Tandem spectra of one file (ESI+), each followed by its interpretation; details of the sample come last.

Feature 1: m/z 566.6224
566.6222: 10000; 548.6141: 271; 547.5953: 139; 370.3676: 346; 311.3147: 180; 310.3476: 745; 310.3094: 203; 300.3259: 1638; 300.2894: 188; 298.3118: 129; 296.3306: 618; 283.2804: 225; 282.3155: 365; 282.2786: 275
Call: Tentative composition C38H80NO+. Observed at 68.0 min.
Chance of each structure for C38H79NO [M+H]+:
  CCCCCCCCCCCCCCCCCCC[NH+]([O-])CCCCCCCCCCCCCCCCCCC (in silico), p=10%
  none of these, p=90%
Annotated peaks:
  m/z 566.6222 precursor
  m/z 548.6141 C38H78N+
  m/z 310.3476 C21H44N+
  m/z 300.3259 C19H42NO+
  m/z 296.3306 C20H42N+
  m/z 282.3155 C19H40N+

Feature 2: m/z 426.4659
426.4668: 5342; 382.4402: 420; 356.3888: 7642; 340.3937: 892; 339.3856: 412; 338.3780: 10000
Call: The ion is C28H60NO+. Likely class: Organonitrogen compounds. Observed at 68.3 min.
Annotated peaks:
  m/z 426.4668 precursor
  m/z 382.4402 C26H56N+
  m/z 356.3888 C23H50NO+
  m/z 340.3937 C23H50N+
  m/z 338.3780 C23H48N+

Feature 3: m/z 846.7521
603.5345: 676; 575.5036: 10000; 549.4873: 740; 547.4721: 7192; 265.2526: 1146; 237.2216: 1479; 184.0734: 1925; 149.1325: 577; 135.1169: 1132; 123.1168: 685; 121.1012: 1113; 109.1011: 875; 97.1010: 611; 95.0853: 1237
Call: Level 3: TG 50:3 | C53H96O6 | [M+NH4]+. Observed at 69.7 min.
Annotated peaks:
  m/z 603.5345 C39H71O4+
  m/z 575.5036 C37H67O4+
  m/z 549.4873 C35H65O4+
  m/z 547.4721 C35H63O4+
  m/z 265.2526 C18H33O+
  m/z 237.2216 C16H29O+
  m/z 149.1325 C11H17+
  m/z 135.1169 C10H15+
  m/z 123.1168 C9H15+
  m/z 121.1012 C9H13+
  m/z 109.1011 C8H13+
  m/z 97.1010 C7H13+
  m/z 95.0853 C7H11+

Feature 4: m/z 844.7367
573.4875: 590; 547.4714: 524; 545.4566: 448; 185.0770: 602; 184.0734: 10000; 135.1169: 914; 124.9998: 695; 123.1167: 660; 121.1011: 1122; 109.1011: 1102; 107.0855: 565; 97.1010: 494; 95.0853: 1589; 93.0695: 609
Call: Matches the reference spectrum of TG 50:4: C53H94O6, ion [M+NH4]+. (triacylglycerol). Observed at 69.1 min.
Annotated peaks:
  m/z 573.4875 C37H65O4+
  m/z 547.4714 C35H63O4+
  m/z 545.4566 C35H61O4+
  m/z 184.0734 C9H12O4+•
  m/z 135.1169 C10H15+
  m/z 123.1167 C9H15+
  m/z 121.1011 C9H13+
  m/z 109.1011 C8H13+
  m/z 107.0855 C8H11+
  m/z 97.1010 C7H13+
  m/z 95.0853 C7H11+
  m/z 93.0695 C7H9+

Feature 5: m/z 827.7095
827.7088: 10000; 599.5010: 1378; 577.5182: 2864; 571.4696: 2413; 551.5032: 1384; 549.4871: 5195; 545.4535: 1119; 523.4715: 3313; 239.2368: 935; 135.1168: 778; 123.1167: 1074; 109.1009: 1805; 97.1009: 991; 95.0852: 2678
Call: Likely formula C51H96O6 ([M+Na]+, ion C51H96NaO6+). Likely class: Glycerolipids. Observed at 70.5 min.
Annotated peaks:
  m/z 827.7088 precursor
  m/z 599.5010 C37H68NaO4+
  m/z 571.4696 C35H64NaO4+
  m/z 551.5032 C35H67O4+
  m/z 545.4535 C33H62NaO4+
  m/z 239.2368 C16H31O+
  m/z 135.1168 C10H15+
  m/z 123.1167 C9H15+
  m/z 109.1009 C8H13+
  m/z 97.1009 C7H13+
  m/z 95.0852 C7H11+

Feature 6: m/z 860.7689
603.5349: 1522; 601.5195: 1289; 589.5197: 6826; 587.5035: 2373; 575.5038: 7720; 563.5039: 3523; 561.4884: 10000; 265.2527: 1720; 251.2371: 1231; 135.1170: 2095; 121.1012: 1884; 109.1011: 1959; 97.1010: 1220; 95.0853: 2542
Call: [M+NH4]+ of TG 51:3, C54H98O6 (rule-based lipid annotation). Observed at 70.2 min.
Annotated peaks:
  m/z 603.5349 C39H71O4+
  m/z 601.5195 C39H69O4+
  m/z 589.5197 C38H69O4+
  m/z 587.5035 C38H67O4+
  m/z 575.5038 C37H67O4+
  m/z 563.5039 C36H67O4+
  m/z 561.4884 C36H65O4+
  m/z 265.2527 C18H33O+
  m/z 251.2371 C17H31O+
  m/z 135.1170 C10H15+
  m/z 121.1012 C9H13+
  m/z 109.1011 C8H13+
  m/z 97.1010 C7H13+
  m/z 95.0853 C7H11+

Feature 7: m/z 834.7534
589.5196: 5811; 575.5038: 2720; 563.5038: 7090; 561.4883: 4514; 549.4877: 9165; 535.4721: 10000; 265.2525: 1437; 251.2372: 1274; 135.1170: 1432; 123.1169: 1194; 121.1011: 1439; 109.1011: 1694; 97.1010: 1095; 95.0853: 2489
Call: triacylglycerol; TG 49:2; C52H96O6; [M+NH4]+. Only the total of carbons and double bonds is known. Observed at 70.1 min.
Annotated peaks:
  m/z 589.5196 C38H69O4+
  m/z 575.5038 C37H67O4+
  m/z 563.5038 C36H67O4+
  m/z 561.4883 C36H65O4+
  m/z 549.4877 C35H65O4+
  m/z 535.4721 C34H63O4+
  m/z 265.2525 C18H33O+
  m/z 251.2372 C17H31O+
  m/z 135.1170 C10H15+
  m/z 123.1169 C9H15+
  m/z 121.1011 C9H13+
  m/z 109.1011 C8H13+
  m/z 97.1010 C7H13+
  m/z 95.0853 C7H11+

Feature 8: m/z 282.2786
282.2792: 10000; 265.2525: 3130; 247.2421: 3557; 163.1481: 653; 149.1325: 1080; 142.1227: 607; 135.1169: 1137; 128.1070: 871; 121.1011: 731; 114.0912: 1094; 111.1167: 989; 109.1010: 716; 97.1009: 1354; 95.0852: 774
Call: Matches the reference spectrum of FA 18:1 amide: C18H35NO, ion [M+H]+. Compound class: fatty acid amide. Observed at 68.6 min.
Annotated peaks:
  m/z 282.2792 precursor
  m/z 265.2525 C18H33O+
  m/z 247.2421 C18H31+
  m/z 149.1325 C11H17+
  m/z 142.1227 C8H16NO+
  m/z 135.1169 C10H15+
  m/z 128.1070 C7H14NO+
  m/z 121.1011 C9H13+
  m/z 114.0912 C6H12NO+
  m/z 111.1167 C8H15+
  m/z 109.1010 C8H13+
  m/z 97.1009 C7H13+
  m/z 95.0852 C7H11+

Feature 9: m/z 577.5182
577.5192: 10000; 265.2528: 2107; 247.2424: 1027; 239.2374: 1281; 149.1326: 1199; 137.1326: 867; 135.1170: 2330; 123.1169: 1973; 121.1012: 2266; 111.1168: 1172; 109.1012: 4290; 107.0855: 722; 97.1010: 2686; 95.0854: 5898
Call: The ion is C37H69O4+. Likely class: Glycerolipids. Observed at 70.4 min.
Annotated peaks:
  m/z 577.5192 precursor
  m/z 265.2528 C18H33O+
  m/z 247.2424 C18H31+
  m/z 239.2374 C16H31O+
  m/z 149.1326 C11H17+
  m/z 137.1326 C10H17+
  m/z 135.1170 C10H15+
  m/z 123.1169 C9H15+
  m/z 121.1012 C9H13+
  m/z 111.1168 C8H15+
  m/z 109.1012 C8H13+
  m/z 107.0855 C8H11+
  m/z 97.1010 C7H13+
  m/z 95.0854 C7H11+

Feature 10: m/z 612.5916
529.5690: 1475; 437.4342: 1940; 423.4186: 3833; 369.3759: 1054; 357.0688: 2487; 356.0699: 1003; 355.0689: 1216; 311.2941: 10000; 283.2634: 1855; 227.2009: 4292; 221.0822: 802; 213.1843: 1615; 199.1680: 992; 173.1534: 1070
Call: Likely formula C38H74O4 ([M+NH4]+, ion C38H78NO4+). Likely class: Fatty Acyls. Observed at 68.0 min.
Chance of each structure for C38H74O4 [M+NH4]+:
  Glycol distearate, CCCCCCCCCCCCCCCCCC(=O)OCCOC(=O)CCCCCCCCCCCCCCCCC, p=30%
  none of these, p=70%
Annotated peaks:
  m/z 437.4342 C29H57O2+
  m/z 423.4186 C28H55O2+
  m/z 311.2941 C20H39O2+
  m/z 283.2634 C18H35O2+
  m/z 227.2009 C14H27O2+
  m/z 213.1843 C13H25O2+
  m/z 173.1534 C10H21O2+

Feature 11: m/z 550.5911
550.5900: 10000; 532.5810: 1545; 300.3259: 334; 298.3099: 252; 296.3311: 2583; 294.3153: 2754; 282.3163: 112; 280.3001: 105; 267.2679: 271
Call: The ion is C37H76NO+. Observed at 67.3 min.
Annotated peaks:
  m/z 550.5900 precursor
  m/z 532.5810 C37H74N+
  m/z 300.3259 C19H42NO+
  m/z 298.3099 C19H40NO+
  m/z 296.3311 C20H42N+
  m/z 294.3153 C20H40N+
  m/z 282.3163 C19H40N+
  m/z 267.2679 C18H35O+

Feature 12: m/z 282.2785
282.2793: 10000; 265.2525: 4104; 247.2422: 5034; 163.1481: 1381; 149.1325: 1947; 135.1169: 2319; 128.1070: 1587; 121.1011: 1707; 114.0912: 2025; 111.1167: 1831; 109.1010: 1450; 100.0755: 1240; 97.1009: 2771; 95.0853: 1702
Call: C18H35NO, seen as [M+H]+: FA 18:1 amide. Class: fatty acid amide. Observed at 69.7 min.
Annotated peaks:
  m/z 282.2793 precursor
  m/z 265.2525 C18H33O+
  m/z 247.2422 C18H31+
  m/z 149.1325 C11H17+
  m/z 135.1169 C10H15+
  m/z 128.1070 C7H14NO+
  m/z 121.1011 C9H13+
  m/z 114.0912 C6H12NO+
  m/z 111.1167 C8H15+
  m/z 109.1010 C8H13+
  m/z 100.0755 C5H10NO+
  m/z 97.1009 C7H13+
  m/z 95.0853 C7H11+

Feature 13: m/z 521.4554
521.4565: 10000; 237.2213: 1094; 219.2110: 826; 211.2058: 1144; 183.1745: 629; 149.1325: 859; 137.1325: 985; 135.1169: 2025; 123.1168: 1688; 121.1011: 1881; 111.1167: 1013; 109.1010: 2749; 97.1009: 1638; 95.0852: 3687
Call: The ion is C33H61O4+. Likely class: Glycerolipids. Observed at 69.7 min.
Annotated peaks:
  m/z 521.4565 precursor
  m/z 237.2213 C16H29O+
  m/z 219.2110 C16H27+
  m/z 211.2058 C14H27O+
  m/z 183.1745 C12H23O+
  m/z 149.1325 C11H17+
  m/z 137.1325 C10H17+
  m/z 135.1169 C10H15+
  m/z 123.1168 C9H15+
  m/z 121.1011 C9H13+
  m/z 111.1167 C8H15+
  m/z 109.1010 C8H13+
  m/z 97.1009 C7H13+
  m/z 95.0852 C7H11+

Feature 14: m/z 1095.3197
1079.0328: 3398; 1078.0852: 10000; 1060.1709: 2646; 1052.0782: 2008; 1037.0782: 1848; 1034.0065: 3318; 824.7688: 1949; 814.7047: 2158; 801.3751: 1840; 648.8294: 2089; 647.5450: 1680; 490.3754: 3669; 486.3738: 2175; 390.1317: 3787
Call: Unknown. Observed at 68.3 min.

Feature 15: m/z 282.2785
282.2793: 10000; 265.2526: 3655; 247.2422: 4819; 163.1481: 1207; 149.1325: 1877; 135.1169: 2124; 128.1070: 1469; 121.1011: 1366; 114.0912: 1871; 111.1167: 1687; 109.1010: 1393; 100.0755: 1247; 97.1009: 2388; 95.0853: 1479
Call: C18H35NO, seen as [M+H]+: FA 18:1 amide. The chain is known only by its carbons and double bonds. Class: fatty acid amide. Observed at 66.4 min.
Annotated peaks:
  m/z 282.2793 precursor
  m/z 265.2526 C18H33O+
  m/z 247.2422 C18H31+
  m/z 149.1325 C11H17+
  m/z 135.1169 C10H15+
  m/z 128.1070 C7H14NO+
  m/z 121.1011 C9H13+
  m/z 114.0912 C6H12NO+
  m/z 111.1167 C8H15+
  m/z 109.1010 C8H13+
  m/z 100.0755 C5H10NO+
  m/z 97.1009 C7H13+
  m/z 95.0853 C7H11+

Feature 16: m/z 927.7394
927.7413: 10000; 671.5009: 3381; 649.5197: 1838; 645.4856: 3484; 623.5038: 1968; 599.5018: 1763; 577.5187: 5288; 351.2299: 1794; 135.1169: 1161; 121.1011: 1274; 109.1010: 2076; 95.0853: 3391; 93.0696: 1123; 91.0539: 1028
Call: Tentative composition C59H100NaO6+. Observed at 70.2 min.
Annotated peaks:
  m/z 927.7413 precursor
  m/z 671.5009 C43H68NaO4+
  m/z 649.5197 C43H69O4+
  m/z 623.5038 C41H67O4+
  m/z 351.2299 C22H32NaO2+
  m/z 135.1169 C10H15+
  m/z 121.1011 C9H13+
  m/z 109.1010 C8H13+
  m/z 95.0853 C7H11+
  m/z 93.0696 C7H9+
  m/z 91.0539 C7H7+

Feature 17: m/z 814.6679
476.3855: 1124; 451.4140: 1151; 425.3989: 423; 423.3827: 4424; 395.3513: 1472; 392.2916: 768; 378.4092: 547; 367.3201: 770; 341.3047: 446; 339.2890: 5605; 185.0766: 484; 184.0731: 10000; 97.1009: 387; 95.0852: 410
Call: The ion is C47H93NO7P+. Likely class: Glycerophospholipids. Observed at 67.2 min.
Annotated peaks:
  m/z 476.3855 C26H55NO4P+
  m/z 451.4140 C29H55O3+
  m/z 425.3989 C27H53O3+
  m/z 423.3827 C27H51O3+
  m/z 395.3513 C25H47O3+
  m/z 392.2916 C20H43NO4P+
  m/z 378.4092 C26H52N+
  m/z 367.3201 C23H43O3+
  m/z 341.3047 C21H41O3+
  m/z 339.2890 C21H39O3+
  m/z 184.0731 C5H15NO4P+
  m/z 95.0852 C7H11+

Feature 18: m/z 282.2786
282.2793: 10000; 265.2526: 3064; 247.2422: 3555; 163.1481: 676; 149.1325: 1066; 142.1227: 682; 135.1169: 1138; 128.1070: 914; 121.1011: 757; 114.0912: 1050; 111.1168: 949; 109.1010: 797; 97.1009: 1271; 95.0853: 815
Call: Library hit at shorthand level: FA 18:1 amide | C18H35NO | [M+H]+. Class: fatty acid amide. Observed at 67.5 min.
Annotated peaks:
  m/z 282.2793 precursor
  m/z 265.2526 C18H33O+
  m/z 247.2422 C18H31+
  m/z 149.1325 C11H17+
  m/z 142.1227 C8H16NO+
  m/z 135.1169 C10H15+
  m/z 128.1070 C7H14NO+
  m/z 121.1011 C9H13+
  m/z 114.0912 C6H12NO+
  m/z 111.1168 C8H15+
  m/z 109.1010 C8H13+
  m/z 97.1009 C7H13+
  m/z 95.0853 C7H11+

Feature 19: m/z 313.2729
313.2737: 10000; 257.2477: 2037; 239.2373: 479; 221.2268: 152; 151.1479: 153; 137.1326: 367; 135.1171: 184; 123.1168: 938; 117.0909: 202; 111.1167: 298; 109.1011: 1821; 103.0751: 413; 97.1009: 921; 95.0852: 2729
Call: The ion is C19H37O3+. Likely class: Glycerolipids. Observed at 68.2 min.
Annotated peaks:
  m/z 313.2737 precursor
  m/z 257.2477 C16H33O2+
  m/z 239.2373 C16H31O+
  m/z 221.2268 C16H29+
  m/z 151.1479 C11H19+
  m/z 137.1326 C10H17+
  m/z 135.1171 C10H15+
  m/z 123.1168 C9H15+
  m/z 117.0909 C6H13O2+
  m/z 111.1167 C8H15+
  m/z 109.1011 C8H13+
  m/z 103.0751 C5H11O2+
  m/z 97.1009 C7H13+
  m/z 95.0852 C7H11+

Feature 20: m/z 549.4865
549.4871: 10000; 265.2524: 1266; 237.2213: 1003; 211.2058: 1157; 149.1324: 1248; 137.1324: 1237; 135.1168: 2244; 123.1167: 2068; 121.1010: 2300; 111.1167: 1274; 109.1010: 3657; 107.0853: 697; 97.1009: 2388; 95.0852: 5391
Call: The ion is C35H65O4+. Likely class: Glycerolipids. Observed at 69.6 min.
Annotated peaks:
  m/z 549.4871 precursor
  m/z 265.2524 C18H33O+
  m/z 237.2213 C16H29O+
  m/z 211.2058 C14H27O+
  m/z 149.1324 C11H17+
  m/z 137.1324 C10H17+
  m/z 135.1168 C10H15+
  m/z 123.1167 C9H15+
  m/z 121.1010 C9H13+
  m/z 111.1167 C8H15+
  m/z 109.1010 C8H13+
  m/z 107.0853 C8H11+
  m/z 97.1009 C7H13+
  m/z 95.0852 C7H11+

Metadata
Organism or sample type: Homo sapiens
Mass spectrometer: LTQ Orbitrap Velos
Method: lipidomics, positive mode
Treatment: icMERS-CoV infection
Material: Calu-3 2B4 cells
Time: 3 hours
Dataset: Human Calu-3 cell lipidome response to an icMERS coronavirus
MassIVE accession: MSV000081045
